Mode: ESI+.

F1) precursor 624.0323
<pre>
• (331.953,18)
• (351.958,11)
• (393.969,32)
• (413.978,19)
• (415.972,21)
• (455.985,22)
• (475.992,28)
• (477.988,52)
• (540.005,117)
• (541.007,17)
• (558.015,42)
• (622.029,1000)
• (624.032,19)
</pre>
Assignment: Unassigned. Observed at 0.9 min.

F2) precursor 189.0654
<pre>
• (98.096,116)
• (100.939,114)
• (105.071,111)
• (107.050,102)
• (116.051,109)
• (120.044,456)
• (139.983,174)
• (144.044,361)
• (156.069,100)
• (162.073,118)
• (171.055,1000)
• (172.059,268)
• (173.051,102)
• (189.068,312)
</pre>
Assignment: C10H9N2O2+; most likely C10H8N2O2 as [M+H]+. No structure assigned. Observed at 2.0 min.
Structure candidates for C10H8N2O2 [M+H]+, most likely first: 6-(6-oxo-1H-pyridin-2-yl)-1H-pyridin-2-one, O=c1cccc(-c2cccc(=O)[nH]2)[nH]1 15% | 3-(3-hydroxy-2-pyridinyl)-1H-pyridin-4-one, O=c1cc[nH]cc1-c1ncccc1O 3% | something else 82%
Peak formulas, by exact mass: m/z 105.071 C8H9+ | m/z 107.050 C7H7O+ | m/z 116.051 C8H6N+ | m/z 120.044 C7H6NO+ | m/z 144.044 C9H6NO+ | m/z 171.055 C10H7N2O+ | m/z 189.068 precursor

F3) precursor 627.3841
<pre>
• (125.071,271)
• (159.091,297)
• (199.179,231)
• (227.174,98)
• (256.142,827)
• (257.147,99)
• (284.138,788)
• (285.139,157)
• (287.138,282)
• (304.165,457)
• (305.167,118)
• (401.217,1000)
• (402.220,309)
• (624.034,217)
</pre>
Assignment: C33H51N6O6+; most likely C33H50N6O6 as [M+H]+. No structure assigned. Class: Polypeptides. Observed at 3.0 min.
Structure candidates for C33H50N6O6 [M+H]+, most likely first: CCC(C)C(N)C(=O)NC(C(=O)N1CCCC1C(=O)NC(Cc1c[nH]c2ccccc12)C(=O)NC(C(=O)O)C(C)C)C(C)CC (in silico) 10% | CCC(C)C(N)C(=O)NC(CC(C)C)C(=O)N1CCCC1C(=O)NC(Cc1c[nH]c2ccccc12)C(=O)NC(C(=O)O)C(C)C (in silico) 4% | something else 86%
Peak formulas, by exact mass: m/z 125.071 C6H9N2O+ | m/z 159.091 C10H11N2+ | m/z 287.138 C16H19N2O3+ | m/z 304.165 C16H22N3O3+ | m/z 401.217 C21H29N4O4+

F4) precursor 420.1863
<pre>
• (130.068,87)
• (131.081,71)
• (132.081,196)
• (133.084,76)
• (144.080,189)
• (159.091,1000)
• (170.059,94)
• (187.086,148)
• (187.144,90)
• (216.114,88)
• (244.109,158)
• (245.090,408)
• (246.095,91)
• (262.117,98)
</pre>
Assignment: C19H26N5O6+; most likely C19H25N5O6 as [M+H]+. No structure assigned. Class: Polypeptides. Observed at 2.2 min.
Structure candidates for C19H25N5O6 [M+H]+, most likely first: CC(O)C(N)C(=O)NCC(=O)NC(Cc1c[nH]c2ccccc12)C(=O)NCC(=O)O (in silico) 8% | CC(O)C(NC(=O)CN)C(=O)NC(Cc1c[nH]c2ccccc12)C(=O)NCC(=O)O (in silico) 3% | something else 89%
Peak formulas, by exact mass: m/z 131.081 C5H11N2O2+ | m/z 132.081 C9H10N+ | m/z 144.080 C10H10N+ | m/z 159.091 C10H11N2+ | m/z 170.059 C11H8NO+ | m/z 187.086 C11H11N2O+ | m/z 187.144 C9H19N2O2+ | m/z 216.114 C12H14N3O+ | m/z 262.117 C13H16N3O3+

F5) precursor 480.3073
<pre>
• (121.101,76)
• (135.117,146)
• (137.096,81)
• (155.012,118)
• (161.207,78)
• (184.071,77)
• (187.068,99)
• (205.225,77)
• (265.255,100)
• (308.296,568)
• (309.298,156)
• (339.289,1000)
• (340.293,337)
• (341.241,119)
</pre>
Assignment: Composition C23H47NO7P+; not identified further. Class: Glycerophospholipids. Observed at 6.5 min.
Peak formulas, by exact mass: m/z 121.101 C9H13+ | m/z 135.117 C10H15+ | m/z 137.096 C9H13O+ | m/z 308.296 C20H38NO+ | m/z 339.289 C21H39O3+

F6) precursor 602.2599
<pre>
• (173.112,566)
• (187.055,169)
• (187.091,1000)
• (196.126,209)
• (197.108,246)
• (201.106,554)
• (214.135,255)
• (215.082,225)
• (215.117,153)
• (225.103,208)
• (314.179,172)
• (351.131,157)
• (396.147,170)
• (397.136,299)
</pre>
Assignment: Best formula C30H32FN9O4 as [M+H]+; not identified further. Observed at 2.4 min.
Peak formulas, by exact mass: m/z 187.091 C13H12F+

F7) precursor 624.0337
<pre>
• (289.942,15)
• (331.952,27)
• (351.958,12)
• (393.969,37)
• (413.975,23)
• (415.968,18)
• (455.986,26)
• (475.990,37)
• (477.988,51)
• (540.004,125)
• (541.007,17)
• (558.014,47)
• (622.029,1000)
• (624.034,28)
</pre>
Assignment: No annotation. Observed at 4.2 min.

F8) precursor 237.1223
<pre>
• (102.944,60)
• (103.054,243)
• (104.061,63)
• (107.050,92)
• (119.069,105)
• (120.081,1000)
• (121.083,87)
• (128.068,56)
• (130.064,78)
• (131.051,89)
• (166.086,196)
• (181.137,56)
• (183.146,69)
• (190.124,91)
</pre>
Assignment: C12H17N2O3+; most likely C12H16N2O3 as [M+H]+. No structure assigned. Class: Carboxylic acids and derivatives. Observed at 1.0 min.
Structure candidates for C12H16N2O3 [M+H]+, most likely first: beta-Ala-Phe, NCCC(=O)NC(Cc1ccccc1)C(=O)O 40% | Ala-phe, CC(N)C(=O)NC(Cc1ccccc1)C(=O)O 7% | something else 53%
Peak formulas, by exact mass: m/z 103.054 C8H7+ | m/z 107.050 C7H7O+ | m/z 119.069 C5H11O3+ | m/z 120.081 C8H10N+ | m/z 130.064 C9H8N+ | m/z 166.086 C9H12NO2+

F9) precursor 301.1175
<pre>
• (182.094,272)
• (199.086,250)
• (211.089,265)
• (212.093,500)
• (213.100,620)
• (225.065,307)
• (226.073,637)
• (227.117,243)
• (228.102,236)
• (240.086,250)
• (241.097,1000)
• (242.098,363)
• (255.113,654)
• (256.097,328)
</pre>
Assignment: Composition C16H17N2O4+; not identified further. Observed at 2.9 min.
Peak formulas, by exact mass: m/z 182.094 C10H14O3+• | m/z 199.086 C12H11N2O+ | m/z 212.093 C10H14NO4+ | m/z 225.065 C13H9N2O2+ | m/z 226.073 C13H10N2O2+• | m/z 227.117 C14H15N2O+ | m/z 228.102 C14H14NO2+ | m/z 241.097 C14H13N2O2+ | m/z 255.113 C15H15N2O2+ | m/z 256.097 C15H14NO3+

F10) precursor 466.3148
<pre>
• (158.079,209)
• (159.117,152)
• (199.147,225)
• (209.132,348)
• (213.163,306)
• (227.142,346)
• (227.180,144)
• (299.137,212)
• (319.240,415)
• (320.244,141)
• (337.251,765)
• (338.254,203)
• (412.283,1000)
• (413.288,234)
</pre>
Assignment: Tentative: glycocholic acid (C26H43NO6, [M+H]+), CC(CCC(O)=NCC(=O)O)C1CCC2C3C(O)CC4CC(O)CCC4(C)C3CC(O)C12C, or a close isomer. Class: Steroids and steroid derivatives. Observed at 3.6 min.
Peak formulas, by exact mass: m/z 159.117 C12H15+ | m/z 199.147 C15H19+ | m/z 209.132 C16H17+ | m/z 213.163 C16H21+ | m/z 227.142 C16H19O+ | m/z 227.180 C17H23+ | m/z 319.240 C24H31+ | m/z 337.251 C24H33O+ | m/z 412.283 C26H38NO3+

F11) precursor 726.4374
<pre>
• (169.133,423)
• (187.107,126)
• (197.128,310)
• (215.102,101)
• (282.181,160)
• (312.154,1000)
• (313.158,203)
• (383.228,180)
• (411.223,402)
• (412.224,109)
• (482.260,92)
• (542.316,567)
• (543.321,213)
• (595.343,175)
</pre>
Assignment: C34H60N7O10+; most likely C34H59N7O10 as [M+H]+. No structure assigned. Observed at 2.9 min.
Peak formulas, by exact mass: m/z 169.133 C9H17N2O+ | m/z 187.107 C8H15N2O3+ | m/z 197.128 C10H17N2O2+ | m/z 282.181 C14H24N3O3+

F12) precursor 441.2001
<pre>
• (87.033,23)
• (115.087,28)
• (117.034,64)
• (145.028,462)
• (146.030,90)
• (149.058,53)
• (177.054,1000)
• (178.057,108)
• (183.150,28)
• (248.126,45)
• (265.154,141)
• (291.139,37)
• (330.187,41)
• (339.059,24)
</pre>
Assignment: Tentative: Diferuloyl putrescine (C24H28N2O6, [M+H]+), COc1cc(C=CC(=O)NCCCCNC(=O)C=Cc2ccc(O)c(OC)c2)ccc1O, or a close isomer. Class: Phenols. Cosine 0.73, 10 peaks. Observed at 3.1 min.
Peak formulas, by exact mass: m/z 115.087 C5H11N2O+ | m/z 117.034 C8H5O+ | m/z 145.028 C9H5O2+ | m/z 177.054 C10H9O3+ | m/z 248.126 C14H18NO3+ | m/z 265.154 C14H21N2O3+ | m/z 291.139 C20H19O2+

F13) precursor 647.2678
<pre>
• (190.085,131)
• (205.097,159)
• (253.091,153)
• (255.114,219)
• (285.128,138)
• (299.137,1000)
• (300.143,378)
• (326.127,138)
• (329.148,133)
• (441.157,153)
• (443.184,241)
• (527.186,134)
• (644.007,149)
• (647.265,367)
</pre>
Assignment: Not annotated. Observed at 4.9 min.

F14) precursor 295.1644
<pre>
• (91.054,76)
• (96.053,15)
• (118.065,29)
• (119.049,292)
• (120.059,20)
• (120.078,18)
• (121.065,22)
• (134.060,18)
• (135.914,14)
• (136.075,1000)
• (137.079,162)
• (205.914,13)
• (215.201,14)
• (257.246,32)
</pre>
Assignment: Level 3: C15H22N2O4 | [M+H]+ | H-Tyr-Leu-OH or isomer | C(c1ccc(O)cc1)C(N)C(=O)NC(CC(C)C)C(=O)O Alternative with the same formula: H-Tyr-Ile-OH (CCC(C)C(NC(=O)C(N)Cc1ccc(O)cc1)C(=O)O). Class: Organic acids and derivatives / Carboxylic acids and derivatives. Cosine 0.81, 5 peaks. Observed at 2.1 min.
Peak formulas, by exact mass: m/z 91.054 C7H7+ | m/z 119.049 C8H7O+ | m/z 121.065 C8H9O+ | m/z 136.075 C8H10NO+

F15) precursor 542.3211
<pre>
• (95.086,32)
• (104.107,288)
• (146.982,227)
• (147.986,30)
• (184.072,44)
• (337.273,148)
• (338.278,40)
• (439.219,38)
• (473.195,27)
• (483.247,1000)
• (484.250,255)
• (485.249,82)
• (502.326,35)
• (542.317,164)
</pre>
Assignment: C26H50NNaO7P+; most likely C26H50NO7P as [M+Na]+. No structure assigned. Class: Glycerophospholipids. Observed at 6.0 min.
Peak formulas, by exact mass: m/z 104.107 C5H14NO+ | m/z 146.982 C2H5NaO4P+ | m/z 483.247 C23H41NaO7P+ | m/z 542.317 precursor

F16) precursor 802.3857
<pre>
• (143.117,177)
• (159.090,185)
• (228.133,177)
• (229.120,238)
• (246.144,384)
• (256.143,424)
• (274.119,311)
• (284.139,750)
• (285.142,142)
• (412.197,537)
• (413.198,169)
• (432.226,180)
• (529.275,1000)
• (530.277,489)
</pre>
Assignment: C40H52N9O9+; most likely C40H51N9O9 as [M+H]+. No structure assigned. Class: Carboxylic acids and derivatives. Observed at 3.0 min.
Structure candidates for C40H51N9O9 [M+H]+, most likely first: CC(C)C(NC(=O)C(CCC(N)=O)NC(=O)C(Cc1c[nH]c2ccccc12)NC(=O)C1CCCN1C(=O)C(Cc1c[nH]c2ccccc12)NC(=O)C(N)CO)C(=O)O (in silico) 18% | something else 82%
Peak formulas, by exact mass: m/z 143.117 C7H15N2O+ | m/z 228.133 C10H18N3O3+ | m/z 274.119 C14H16N3O3+ | m/z 284.139 C16H18N3O2+

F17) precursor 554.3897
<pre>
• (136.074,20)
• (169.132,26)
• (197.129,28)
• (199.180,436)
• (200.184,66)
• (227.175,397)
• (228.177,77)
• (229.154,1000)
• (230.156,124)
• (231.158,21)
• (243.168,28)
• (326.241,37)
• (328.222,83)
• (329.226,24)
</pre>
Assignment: C28H52N5O6+; most likely C28H51N5O6 as [M+H]+. No structure assigned. Class: Polypeptides. Observed at 2.9 min.
Peak formulas, by exact mass: m/z 199.180 C11H23N2O+ | m/z 227.175 C12H23N2O2+ | m/z 229.154 C11H21N2O3+ | m/z 328.222 C16H30N3O4+

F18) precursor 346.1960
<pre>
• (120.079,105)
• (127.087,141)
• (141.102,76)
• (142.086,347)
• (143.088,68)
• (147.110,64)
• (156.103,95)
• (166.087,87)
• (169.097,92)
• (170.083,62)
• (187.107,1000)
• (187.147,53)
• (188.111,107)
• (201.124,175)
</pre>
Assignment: C15H28N3O6+; most likely C15H27N3O6 as [M+H]+. No structure assigned. Observed at 2.4 min.
Peak formulas, by exact mass: m/z 120.079 C8H10N+ | m/z 127.087 C6H11N2O+ | m/z 141.102 C7H13N2O+ | m/z 142.086 C7H12NO2+ | m/z 156.103 C8H14NO2+ | m/z 166.087 C9H12NO2+ | m/z 169.097 C8H13N2O2+ | m/z 187.107 C8H15N2O3+ | m/z 187.147 C14H19+ | m/z 201.124 C9H17N2O3+

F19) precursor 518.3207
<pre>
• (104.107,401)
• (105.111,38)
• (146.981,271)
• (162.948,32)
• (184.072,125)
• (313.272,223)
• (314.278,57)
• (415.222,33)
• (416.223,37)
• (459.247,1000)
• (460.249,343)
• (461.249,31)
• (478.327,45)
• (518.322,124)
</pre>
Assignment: [M+Na]+ of LPC 16:0, C24H50NO7P. Observed at 6.3 min.
Peak formulas, by exact mass: m/z 104.107 C5H14NO+ | m/z 146.981 C2H5NaO4P+ | m/z 313.272 C19H37O3+ | m/z 459.247 C21H41NaO7P+ | m/z 518.322 precursor

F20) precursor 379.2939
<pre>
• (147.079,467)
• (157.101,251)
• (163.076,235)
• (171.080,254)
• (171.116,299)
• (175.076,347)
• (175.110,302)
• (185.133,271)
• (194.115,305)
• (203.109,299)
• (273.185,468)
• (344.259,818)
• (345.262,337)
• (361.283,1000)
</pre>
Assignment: C22H39N2O3+; most likely C22H38N2O3 as [M+H]+. No structure assigned. Observed at 3.6 min.
Peak formulas, by exact mass: m/z 147.079 C10H11O+ | m/z 157.101 C12H13+ | m/z 163.076 C10H11O2+ | m/z 171.080 C12H11O+ | m/z 171.116 C13H15+ | m/z 175.076 C11H11O2+ | m/z 175.110 C12H15O+ | m/z 185.133 C14H17+ | m/z 344.259 C22H34NO2+ | m/z 361.283 C22H37N2O2+

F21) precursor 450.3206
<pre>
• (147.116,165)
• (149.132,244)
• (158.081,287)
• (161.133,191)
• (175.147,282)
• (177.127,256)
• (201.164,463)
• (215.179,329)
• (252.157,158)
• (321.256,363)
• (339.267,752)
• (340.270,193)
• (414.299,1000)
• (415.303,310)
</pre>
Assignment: Glycoursodeoxycholic acid, CC(CCC(=O)NCC(=O)O)C1CCC2C3C(O)CC4CC(O)CCC4(C)C3CCC12C or a close isomer (C26H43NO5, [M+H]+). Class: Steroids and steroid derivatives. Observed at 4.3 min.
Structure candidates for C26H43NO5 [M+H]+, most likely first: Glycoursodeoxycholic acid, CC(CCC(=O)NCC(=O)O)C1CCC2C3C(O)CC4CC(O)CCC4(C)C3CCC12C 50% | glycodeoxycholic acid, CC(CCC(=O)NCC(=O)O)C1CCC2C3CCC4CC(O)CCC4(C)C3CC(O)C12C 3% | something else 47%
Peak formulas, by exact mass: m/z 147.116 C11H15+ | m/z 149.132 C11H17+ | m/z 158.081 C7H12NO3+ | m/z 161.133 C12H17+ | m/z 175.147 C13H19+ | m/z 177.127 C12H17O+ | m/z 201.164 C15H21+ | m/z 215.179 C16H23+ | m/z 321.256 C24H33+ | m/z 339.267 C24H35O+ | m/z 414.299 C26H40NO3+

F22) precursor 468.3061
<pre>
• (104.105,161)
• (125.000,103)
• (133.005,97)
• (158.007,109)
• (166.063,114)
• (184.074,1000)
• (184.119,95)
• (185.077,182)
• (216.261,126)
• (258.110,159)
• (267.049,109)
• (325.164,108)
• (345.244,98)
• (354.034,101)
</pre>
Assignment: Composition C22H47NO7P+; not identified further. Class: Glycerophospholipids. Observed at 5.5 min.
Peak formulas, by exact mass: m/z 125.000 C2H6O4P+ | m/z 133.005 C4H6O3P+ | m/z 166.063 C5H13NO3P+ | m/z 184.074 C5H15NO4P+ | m/z 258.110 C8H21NO6P+

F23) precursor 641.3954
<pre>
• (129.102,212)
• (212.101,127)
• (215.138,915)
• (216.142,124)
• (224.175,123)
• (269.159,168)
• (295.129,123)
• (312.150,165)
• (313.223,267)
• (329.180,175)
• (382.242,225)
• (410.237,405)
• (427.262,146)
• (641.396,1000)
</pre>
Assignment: C29H53N8O8+; most likely C29H52N8O8 as [M+H]+. No structure assigned. Observed at 2.3 min.
Peak formulas, by exact mass: m/z 129.102 C6H13N2O+ | m/z 224.175 C12H22N3O+ | m/z 313.223 C15H29N4O3+ | m/z 427.262 C14H35N8O7+ | m/z 641.396 precursor

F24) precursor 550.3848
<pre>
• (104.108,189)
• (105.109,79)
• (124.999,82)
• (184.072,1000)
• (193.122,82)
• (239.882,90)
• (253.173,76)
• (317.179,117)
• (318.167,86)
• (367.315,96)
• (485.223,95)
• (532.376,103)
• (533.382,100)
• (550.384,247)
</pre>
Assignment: lysophosphatidylcholine; LPC 20:1; C28H56NO7P; [M+H]+. Observed at 7.7 min.
Peak formulas, by exact mass: m/z 104.108 C5H14NO+ | m/z 124.999 C2H6O4P+ | m/z 184.072 C5H15NO4P+ | m/z 193.122 C12H17O2+ | m/z 318.167 C11H29NO7P+ | m/z 532.376 C28H55NO6P+ | m/z 550.384 precursor

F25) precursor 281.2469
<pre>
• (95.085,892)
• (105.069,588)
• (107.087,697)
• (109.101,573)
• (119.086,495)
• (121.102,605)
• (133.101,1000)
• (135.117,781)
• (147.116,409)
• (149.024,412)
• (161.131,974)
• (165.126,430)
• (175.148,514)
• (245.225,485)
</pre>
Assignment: Composition C18H33O2+; not identified further. Observed at 9.5 min.
Peak formulas, by exact mass: m/z 95.085 C7H11+ | m/z 105.069 C8H9+ | m/z 109.101 C8H13+ | m/z 119.086 C9H11+ | m/z 121.102 C9H13+ | m/z 133.101 C10H13+ | m/z 135.117 C10H15+ | m/z 147.116 C11H15+ | m/z 165.126 C11H17O+ | m/z 245.225 C18H29+

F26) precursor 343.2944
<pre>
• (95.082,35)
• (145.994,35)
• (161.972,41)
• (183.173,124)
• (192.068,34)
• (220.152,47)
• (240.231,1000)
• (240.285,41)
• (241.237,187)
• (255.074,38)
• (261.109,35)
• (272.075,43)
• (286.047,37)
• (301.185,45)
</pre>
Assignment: Composition C19H39N2O3+; not identified further. Class: Carboxylic acids and derivatives. Observed at 4.1 min.
Peak formulas, by exact mass: m/z 183.173 C12H23O+ | m/z 240.231 C15H30NO+

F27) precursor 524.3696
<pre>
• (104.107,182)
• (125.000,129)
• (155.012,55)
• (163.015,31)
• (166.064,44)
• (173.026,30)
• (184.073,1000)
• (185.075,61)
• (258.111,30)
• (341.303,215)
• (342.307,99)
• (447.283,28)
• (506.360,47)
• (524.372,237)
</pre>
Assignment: LPC 18:0, C26H54NO7P, [M+H]+; lysophosphatidylcholine by its class-specific fragments. Branching and the place of the chain on the backbone are not determined. Observed at 7.5 min.
Peak formulas, by exact mass: m/z 104.107 C5H14NO+ | m/z 125.000 C2H6O4P+ | m/z 166.064 C5H13NO3P+ | m/z 184.073 C5H15NO4P+ | m/z 341.303 C21H41O3+ | m/z 506.360 C26H53NO6P+ | m/z 524.372 precursor

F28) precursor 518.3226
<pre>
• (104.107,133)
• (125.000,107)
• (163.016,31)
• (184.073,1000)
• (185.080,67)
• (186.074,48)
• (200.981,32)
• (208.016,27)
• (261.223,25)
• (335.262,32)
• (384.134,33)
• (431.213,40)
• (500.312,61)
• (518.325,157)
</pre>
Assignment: LPC 18:3, C26H48NO7P, [M+H]+; lysophosphatidylcholine by its class-specific fragments. Observed at 5.4 min.
Peak formulas, by exact mass: m/z 104.107 C5H14NO+ | m/z 125.000 C2H6O4P+ | m/z 184.073 C5H15NO4P+ | m/z 185.080 C9H13O4+ | m/z 500.312 C26H47NO6P+ | m/z 518.325 precursor

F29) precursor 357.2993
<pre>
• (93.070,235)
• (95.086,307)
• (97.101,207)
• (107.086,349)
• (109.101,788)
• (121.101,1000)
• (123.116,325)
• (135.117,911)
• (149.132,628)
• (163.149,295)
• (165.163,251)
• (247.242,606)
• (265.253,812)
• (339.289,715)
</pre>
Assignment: C21H40O4, [M+H]+: MG 18:1 or an isomer (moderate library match). Belongs to monoacylglycerol. Observed at 9.3 min.
Peak formulas, by exact mass: m/z 93.070 C7H9+ | m/z 95.086 C7H11+ | m/z 97.101 C7H13+ | m/z 107.086 C8H11+ | m/z 109.101 C8H13+ | m/z 121.101 C9H13+ | m/z 123.116 C9H15+ | m/z 135.117 C10H15+ | m/z 149.132 C11H17+ | m/z 165.163 C12H21+ | m/z 247.242 C18H31+ | m/z 265.253 C18H33O+ | m/z 339.289 C21H39O3+

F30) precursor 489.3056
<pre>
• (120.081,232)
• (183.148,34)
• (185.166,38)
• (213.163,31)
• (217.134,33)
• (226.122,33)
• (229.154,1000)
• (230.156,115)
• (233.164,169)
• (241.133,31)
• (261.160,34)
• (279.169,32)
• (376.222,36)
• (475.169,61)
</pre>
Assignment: C26H41N4O5+; most likely C26H40N4O5 as [M+H]+. No structure assigned. Observed at 2.9 min.
Structure candidates for C26H40N4O5 [M+H]+, most likely first: CCC(C)C(NC(=O)C1CCCN1C(=O)C(NC(=O)C(N)Cc1ccccc1)C(C)CC)C(=O)O (in silico) 7% | CCC(C)C(NC(=O)C1CCCN1C(=O)C(CC(C)C)NC(=O)C(N)Cc1ccccc1)C(=O)O (in silico) 5% | CCC(C)C(NC(=O)C(N)Cc1ccccc1)C(=O)N1CCCC1C(=O)NC(CC(C)C)C(=O)O (in silico) 4% | something else 84%
Peak formulas, by exact mass: m/z 120.081 C8H10N+ | m/z 229.154 C11H21N2O3+ | m/z 233.164 C14H21N2O+

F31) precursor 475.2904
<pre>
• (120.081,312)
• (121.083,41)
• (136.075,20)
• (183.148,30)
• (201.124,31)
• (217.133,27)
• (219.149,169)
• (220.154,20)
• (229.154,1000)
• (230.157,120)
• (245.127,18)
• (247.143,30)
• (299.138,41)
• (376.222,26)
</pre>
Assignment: C25H39N4O5+; most likely C25H38N4O5 as [M+H]+. No structure assigned. Observed at 2.9 min.
Structure candidates for C25H38N4O5 [M+H]+, most likely first: CCC(C)C(NC(=O)C1CCCN1C(=O)C(Cc1ccccc1)NC(=O)C(N)C(C)C)C(=O)O (in silico) 12% | CC(C)CC(NC(=O)C1CCCN1C(=O)C(Cc1ccccc1)NC(=O)C(N)C(C)C)C(=O)O (in silico) 5% | something else 83%
Peak formulas, by exact mass: m/z 120.081 C8H10N+ | m/z 219.149 C13H19N2O+ | m/z 229.154 C11H21N2O3+ | m/z 299.138 C17H19N2O3+

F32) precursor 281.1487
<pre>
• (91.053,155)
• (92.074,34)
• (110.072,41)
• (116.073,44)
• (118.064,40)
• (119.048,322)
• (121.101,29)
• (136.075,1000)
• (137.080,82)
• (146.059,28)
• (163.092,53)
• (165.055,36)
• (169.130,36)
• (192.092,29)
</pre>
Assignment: Tyrosyl-Valine, CC(C)C(NC(=O)C(N)Cc1ccc(O)cc1)C(=O)O or a close isomer (C14H20N2O4, [M+H]+). Class: Carboxylic acids and derivatives. Observed at 0.7 min.
Structure candidates for C14H20N2O4 [M+H]+, most likely first: Tyrosyl-Valine, CC(C)C(NC(=O)C(N)Cc1ccc(O)cc1)C(=O)O 91% | something else 9%
Peak formulas, by exact mass: m/z 119.048 C8H7O+ | m/z 136.075 C8H10NO+

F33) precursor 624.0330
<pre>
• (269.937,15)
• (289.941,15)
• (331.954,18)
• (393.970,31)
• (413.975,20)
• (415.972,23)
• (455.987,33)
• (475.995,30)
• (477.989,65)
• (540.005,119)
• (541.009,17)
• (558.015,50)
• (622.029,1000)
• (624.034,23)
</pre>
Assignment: Unassigned. Observed at 9.2 min.

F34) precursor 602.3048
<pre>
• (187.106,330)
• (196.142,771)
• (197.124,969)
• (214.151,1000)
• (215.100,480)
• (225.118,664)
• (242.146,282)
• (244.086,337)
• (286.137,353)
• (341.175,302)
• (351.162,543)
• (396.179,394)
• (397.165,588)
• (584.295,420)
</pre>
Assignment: C30H39F3N7O3+ fits the precursor and fragments; [M+H]+ of C30H38F3N7O3. Structure not assigned. Observed at 2.4 min.
Peak formulas, by exact mass: m/z 197.124 C8H16F3N2+ | m/z 214.151 C8H19F3N3+ | m/z 225.118 C12H15F2N2+ | m/z 244.086 C16H10N3+ | m/z 584.295 C30H37F3N7O2+

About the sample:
Species: Homo sapiens
MS platform: maXis
Preparation in this study: C18 reversed-phase LC-MS/MS, positive polarity, maXis instrument.
Sample: method: C18 LC-MS/MS, positive mode, maXis; material: stool; clinical group: inflammatory bowel disease
Data set: IBD Biobank Stool Samples - C18-LC-MS/MS Positive Polarity
